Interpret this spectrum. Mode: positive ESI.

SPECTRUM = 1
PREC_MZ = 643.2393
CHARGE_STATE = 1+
191.0705|100 C11H11O3+
181.0496|100 C9H9O4+
167.0704|78 C9H11O3+
417.1554|21 C22H25O8+
89.0599|18
173.0598|16 C11H9O2+
225.0753|14 C11H13O5+
263.0928|14
235.0961|12 C13H15O4+
233.0820|12 C13H13O4+
205.0865|12 C12H13O3+
163.0759|11 C10H11O2+
209.0806|10 C11H13O4+
73.0287|10
Assignment: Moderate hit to HDPP-syringaresinol, COc1cc(C(=O)C(CO)Oc2c(OC)cc(C3OCC4C(c5cc(OC)c(O)c(OC)c5)OCC34)cc2OC)cc(OC)c1O; C33H38O13 as [M+H]+. The formula is firmer than the structure. Observed at 3.7 min.

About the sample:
Organism or sample type: Homo sapiens
Instrument: Q Exactive
Material: skin swab
Project: Pharm vs Control Skin study
Accession: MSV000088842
